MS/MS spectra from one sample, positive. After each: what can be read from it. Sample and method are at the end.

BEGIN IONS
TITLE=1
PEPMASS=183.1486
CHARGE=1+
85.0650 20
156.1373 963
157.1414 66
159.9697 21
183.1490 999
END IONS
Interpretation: Likely formula C10H18N2O ([M+H]+, ion C10H19N2O+). RT = 173 s.
Annotated peaks: m/z 156.1373 C9H18NO+; m/z 183.1490 precursor

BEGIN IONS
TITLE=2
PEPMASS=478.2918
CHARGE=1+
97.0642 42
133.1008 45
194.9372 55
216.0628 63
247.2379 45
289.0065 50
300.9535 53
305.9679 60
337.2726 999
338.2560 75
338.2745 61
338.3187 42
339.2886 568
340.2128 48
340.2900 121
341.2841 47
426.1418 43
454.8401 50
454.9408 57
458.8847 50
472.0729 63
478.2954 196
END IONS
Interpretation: LPE 18:2, C23H44NO7P, [M+H]+; lysophosphatidylethanolamine by its class-specific fragments. RT = 405 s.
Annotated peaks: m/z 97.0642 C6H9O+; m/z 133.1008 C10H13+; m/z 216.0628 C5H15NO6P+; m/z 337.2726 C21H37O3+; m/z 339.2886 C21H39O3+; m/z 478.2954 precursor

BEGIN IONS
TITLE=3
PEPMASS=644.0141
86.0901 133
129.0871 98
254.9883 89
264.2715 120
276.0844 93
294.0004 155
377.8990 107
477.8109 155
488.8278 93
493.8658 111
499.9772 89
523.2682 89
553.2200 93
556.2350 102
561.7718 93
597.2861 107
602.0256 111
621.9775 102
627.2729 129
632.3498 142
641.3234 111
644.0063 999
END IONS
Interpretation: No confident match or formula. RT = 464 s

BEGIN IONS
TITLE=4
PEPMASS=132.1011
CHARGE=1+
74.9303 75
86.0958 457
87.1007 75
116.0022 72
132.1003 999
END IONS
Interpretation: Likely formula C6H13NO2 ([M+H]+, ion C6H14NO2+). Class: Carboxylic acids and derivatives. RT = 468 s.
Chance of each structure for C6H13NO2 [M+H]+: Leucine, CC(C)CC(N)C(=O)O 0.34; Isoleucine, CCC(C)C(N)C(=O)O 0.03; other 0.63
Annotated peaks: m/z 86.0958 C5H12N+; m/z 132.1003 precursor

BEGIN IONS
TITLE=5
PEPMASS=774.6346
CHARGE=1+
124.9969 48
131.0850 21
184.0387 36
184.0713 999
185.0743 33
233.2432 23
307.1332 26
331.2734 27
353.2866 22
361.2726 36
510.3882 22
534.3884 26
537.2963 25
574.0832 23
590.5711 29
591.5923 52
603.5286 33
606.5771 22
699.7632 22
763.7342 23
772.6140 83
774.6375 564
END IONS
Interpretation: ether phosphatidylcholine; PC O-36:1; C44H88NO7P; [M+H]+. RT = 541 s

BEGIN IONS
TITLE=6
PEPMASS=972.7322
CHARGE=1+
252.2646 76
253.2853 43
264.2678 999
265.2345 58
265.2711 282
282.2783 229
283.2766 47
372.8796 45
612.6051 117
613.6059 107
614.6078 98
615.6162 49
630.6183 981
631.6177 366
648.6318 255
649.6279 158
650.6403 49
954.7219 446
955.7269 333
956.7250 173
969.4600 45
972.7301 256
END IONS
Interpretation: Likely formula C54H101NO13 ([M+H]+, ion C54H102NO13+). Class: Sphingolipids. RT = 543 s.
Annotated peaks: m/z 264.2678 C18H34N+; m/z 282.2783 C18H36NO+; m/z 612.6051 C42H78NO+; m/z 613.6059 C39H81O4+; m/z 614.6078 C38H80NO4+; m/z 630.6183 C42H80NO2+; m/z 648.6318 C42H82NO3+; m/z 650.6403 C42H84NO3+; m/z 954.7219 C54H100NO12+; m/z 972.7301 precursor

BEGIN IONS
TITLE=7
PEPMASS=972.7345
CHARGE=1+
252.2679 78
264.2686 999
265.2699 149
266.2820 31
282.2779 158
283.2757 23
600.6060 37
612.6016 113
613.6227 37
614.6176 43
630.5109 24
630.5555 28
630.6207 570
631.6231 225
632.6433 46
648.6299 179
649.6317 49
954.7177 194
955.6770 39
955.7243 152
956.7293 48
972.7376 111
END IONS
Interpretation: Likely formula C54H101NO13 ([M+H]+, ion C54H102NO13+). RT = 568 s.
Annotated peaks: m/z 252.2679 C17H34N+; m/z 264.2686 C18H34N+; m/z 282.2779 C18H36NO+; m/z 612.6016 C42H78NO+; m/z 614.6176 C42H80NO+; m/z 630.6207 C42H80NO2+; m/z 648.6299 C42H82NO3+; m/z 954.7177 C54H100NO12+; m/z 972.7376 precursor

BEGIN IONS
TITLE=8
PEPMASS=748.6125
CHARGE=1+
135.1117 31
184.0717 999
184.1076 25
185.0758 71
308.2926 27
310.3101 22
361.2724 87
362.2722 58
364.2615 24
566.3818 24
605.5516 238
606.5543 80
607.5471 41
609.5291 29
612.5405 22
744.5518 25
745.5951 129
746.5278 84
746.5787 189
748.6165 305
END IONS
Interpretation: Likely formula C42H86NO7P ([M+H]+, ion C42H87NO7P+). Class: Glycerophospholipids. RT = 583 s.
Annotated peaks: m/z 361.2724 C23H37O3+; m/z 605.5516 C39H73O4+; m/z 748.6165 precursor

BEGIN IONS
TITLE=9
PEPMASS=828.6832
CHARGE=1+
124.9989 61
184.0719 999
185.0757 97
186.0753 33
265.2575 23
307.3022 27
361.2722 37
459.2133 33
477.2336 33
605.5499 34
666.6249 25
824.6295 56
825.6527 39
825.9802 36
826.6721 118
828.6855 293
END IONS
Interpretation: [M+H]+ of PC O-40:2, C48H94NO7P (rule-based lipid annotation). RT = 596 s.
Annotated peaks: m/z 124.9989 C2H6O4P+; m/z 828.6855 precursor

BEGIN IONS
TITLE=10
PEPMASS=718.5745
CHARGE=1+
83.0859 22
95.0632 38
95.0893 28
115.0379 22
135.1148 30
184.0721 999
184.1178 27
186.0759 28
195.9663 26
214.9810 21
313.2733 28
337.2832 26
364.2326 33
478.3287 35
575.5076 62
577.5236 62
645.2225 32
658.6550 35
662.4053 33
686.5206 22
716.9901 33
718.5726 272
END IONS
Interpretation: Level 3: PC O-32:1 | C40H80NO7P | [M+H]+. RT = 599 s

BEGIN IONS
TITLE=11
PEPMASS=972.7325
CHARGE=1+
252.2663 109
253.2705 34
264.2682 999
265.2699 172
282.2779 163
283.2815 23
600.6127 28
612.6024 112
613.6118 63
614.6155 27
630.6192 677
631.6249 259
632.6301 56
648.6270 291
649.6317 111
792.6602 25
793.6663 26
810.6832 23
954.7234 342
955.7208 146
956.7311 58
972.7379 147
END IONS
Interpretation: Likely formula C54H101NO13 ([M+H]+, ion C54H102NO13+). RT = 600 s.
Annotated peaks: m/z 252.2663 C17H34N+; m/z 264.2682 C18H34N+; m/z 282.2779 C18H36NO+; m/z 612.6024 C42H78NO+; m/z 613.6118 C39H81O4+; m/z 630.6192 C42H80NO2+; m/z 648.6270 C42H82NO3+; m/z 954.7234 C54H100NO12+; m/z 972.7379 precursor

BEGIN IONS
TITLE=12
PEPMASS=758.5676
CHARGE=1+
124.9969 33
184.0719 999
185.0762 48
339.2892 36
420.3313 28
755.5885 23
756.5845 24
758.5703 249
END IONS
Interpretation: PC 34:2, C42H80NO8P, [M+H]+; phosphatidylcholine by its class-specific fragments. RT = 600 s

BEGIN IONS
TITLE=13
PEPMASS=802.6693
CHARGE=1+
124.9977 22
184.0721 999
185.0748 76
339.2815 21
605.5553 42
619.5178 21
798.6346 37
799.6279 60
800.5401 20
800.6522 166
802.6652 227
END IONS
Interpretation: ether phosphatidylcholine; PC O-38:1; C46H92NO7P; [M+H]+. RT = 602 s

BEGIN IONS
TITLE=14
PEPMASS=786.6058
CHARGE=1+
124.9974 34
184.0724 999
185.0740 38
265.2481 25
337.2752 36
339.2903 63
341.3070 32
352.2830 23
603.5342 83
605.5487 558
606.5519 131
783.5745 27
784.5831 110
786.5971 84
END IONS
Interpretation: Composition C44H85NO8P+; not identified further. Class: Glycerophospholipids. RT = 618 s.
Annotated peaks: m/z 339.2903 C21H39O3+; m/z 603.5342 C39H71O4+; m/z 605.5487 C39H73O4+; m/z 786.5971 precursor

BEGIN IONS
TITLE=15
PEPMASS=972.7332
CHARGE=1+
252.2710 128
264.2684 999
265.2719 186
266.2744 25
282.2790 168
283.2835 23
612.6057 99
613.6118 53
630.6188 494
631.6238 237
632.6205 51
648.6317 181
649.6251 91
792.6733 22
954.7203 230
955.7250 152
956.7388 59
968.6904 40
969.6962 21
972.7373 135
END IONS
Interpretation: Likely formula C54H101NO13 ([M+H]+, ion C54H102NO13+). Class: Sphingolipids. RT = 633 s.
Annotated peaks: m/z 264.2684 C18H34N+; m/z 282.2790 C18H36NO+; m/z 612.6057 C42H78NO+; m/z 613.6118 C39H81O4+; m/z 630.6188 C42H80NO2+; m/z 648.6317 C42H82NO3+; m/z 954.7203 C54H100NO12+; m/z 972.7373 precursor

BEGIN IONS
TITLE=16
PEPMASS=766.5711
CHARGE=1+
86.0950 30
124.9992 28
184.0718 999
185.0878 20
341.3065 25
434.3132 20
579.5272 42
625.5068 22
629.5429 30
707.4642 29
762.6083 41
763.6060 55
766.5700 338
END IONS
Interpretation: Level 3: PC O-36:5 | C44H80NO7P | [M+H]+. RT = 644 s

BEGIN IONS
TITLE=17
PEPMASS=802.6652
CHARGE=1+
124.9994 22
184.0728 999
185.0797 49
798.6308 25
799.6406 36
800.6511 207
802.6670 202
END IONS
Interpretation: ether phosphatidylcholine; PC O-38:1; C46H92NO7P; [M+H]+. RT = 644 s.
Annotated peaks: m/z 185.0797 C9H13O4+; m/z 802.6670 precursor

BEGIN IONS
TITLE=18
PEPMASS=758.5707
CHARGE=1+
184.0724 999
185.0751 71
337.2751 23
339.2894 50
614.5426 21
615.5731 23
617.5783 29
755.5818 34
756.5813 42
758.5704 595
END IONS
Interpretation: Lipid: PC 34:2 (C42H80NO8P, [M+H]+). RT = 644 s.
Annotated peaks: m/z 339.2894 C21H39O3+; m/z 758.5704 precursor

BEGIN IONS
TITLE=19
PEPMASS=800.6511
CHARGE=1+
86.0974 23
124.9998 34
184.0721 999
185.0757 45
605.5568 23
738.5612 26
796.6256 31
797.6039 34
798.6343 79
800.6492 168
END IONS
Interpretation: Lipid: PC O-38:2 (C46H90NO7P, [M+H]+). RT = 647 s

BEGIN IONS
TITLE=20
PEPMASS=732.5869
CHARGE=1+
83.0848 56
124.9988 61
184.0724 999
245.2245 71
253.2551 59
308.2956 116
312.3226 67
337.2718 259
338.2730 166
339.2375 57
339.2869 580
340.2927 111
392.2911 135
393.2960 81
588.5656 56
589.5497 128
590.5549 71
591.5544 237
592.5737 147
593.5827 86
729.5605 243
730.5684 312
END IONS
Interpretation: [M+H]+ of PC O-33:1, C41H82NO7P (rule-based lipid annotation). RT = 649 s.
Annotated peaks: m/z 83.0848 C6H11+; m/z 124.9988 C2H6O4P+; m/z 245.2245 C18H29+; m/z 308.2956 C20H38NO+; m/z 312.3226 C20H42NO+; m/z 337.2718 C21H37O3+; m/z 339.2869 C21H39O3+; m/z 393.2960 C24H41O4+; m/z 593.5827 C39H77O3+

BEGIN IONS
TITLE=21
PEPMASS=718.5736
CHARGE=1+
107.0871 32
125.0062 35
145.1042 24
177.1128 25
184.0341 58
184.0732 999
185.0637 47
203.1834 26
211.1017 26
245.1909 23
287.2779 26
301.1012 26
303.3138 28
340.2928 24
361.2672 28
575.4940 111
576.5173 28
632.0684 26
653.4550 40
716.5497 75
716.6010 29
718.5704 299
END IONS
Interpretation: ether phosphatidylcholine; PC O-32:1; C40H80NO7P; [M+H]+. RT = 649 s

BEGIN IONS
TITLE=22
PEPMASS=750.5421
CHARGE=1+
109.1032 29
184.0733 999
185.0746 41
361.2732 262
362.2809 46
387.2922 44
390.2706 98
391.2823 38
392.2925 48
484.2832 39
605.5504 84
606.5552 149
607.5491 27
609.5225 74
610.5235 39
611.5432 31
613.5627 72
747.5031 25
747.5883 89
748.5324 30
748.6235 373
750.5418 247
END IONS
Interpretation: Composition C43H77NO7P+; not identified further. RT = 662 s.
Annotated peaks: m/z 361.2732 C23H37O3+; m/z 605.5504 C39H73O4+; m/z 606.5552 C42H72NO+; m/z 609.5225 C41H69O3+; m/z 750.5418 precursor

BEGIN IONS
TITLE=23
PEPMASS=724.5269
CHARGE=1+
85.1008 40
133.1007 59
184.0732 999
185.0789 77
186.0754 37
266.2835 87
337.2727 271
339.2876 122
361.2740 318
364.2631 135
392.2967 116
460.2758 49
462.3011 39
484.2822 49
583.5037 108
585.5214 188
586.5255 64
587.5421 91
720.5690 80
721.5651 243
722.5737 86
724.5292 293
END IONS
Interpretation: Composition C39H76NNaO7P+; not identified further. Class: Glycerophospholipids. This ion alone may not settle the call. RT = 673 s.
Annotated peaks: m/z 85.1008 C6H13+; m/z 133.1007 C10H13+; m/z 266.2835 C18H36N+; m/z 361.2740 C23H37O3+; m/z 460.2758 C21H44NNaO6P+; m/z 484.2822 C23H44NNaO6P+; m/z 583.5037 C37H68NaO3+; m/z 585.5214 C37H70NaO3+; m/z 724.5292 precursor

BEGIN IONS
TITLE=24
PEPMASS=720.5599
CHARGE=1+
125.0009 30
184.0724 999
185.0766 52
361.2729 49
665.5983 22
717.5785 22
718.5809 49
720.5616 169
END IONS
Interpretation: Lipid PC 31:0 (C39H78NO8P, [M+H]+); chains and positions are not fixed. RT = 675 s.
Annotated peaks: m/z 361.2729 C23H37O3+

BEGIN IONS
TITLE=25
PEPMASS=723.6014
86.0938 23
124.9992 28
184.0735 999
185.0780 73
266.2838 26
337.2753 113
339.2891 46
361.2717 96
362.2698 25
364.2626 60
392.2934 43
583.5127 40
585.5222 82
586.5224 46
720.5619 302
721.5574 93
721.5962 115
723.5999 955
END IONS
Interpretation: Not annotated. RT = 676 s

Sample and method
Organism: Homo sapiens
Mass spectrometer: maXis
Run details: blank injection
Study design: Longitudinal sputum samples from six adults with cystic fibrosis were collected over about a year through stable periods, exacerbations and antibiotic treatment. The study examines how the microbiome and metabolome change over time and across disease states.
Extract: ethyl acetate and methanol
Clinical group: cystic fibrosis
Method: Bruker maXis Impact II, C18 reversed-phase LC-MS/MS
Material: sputum
Study: Longitudinal CF Sputum Samples
Keywords: Cystic Fibrosis
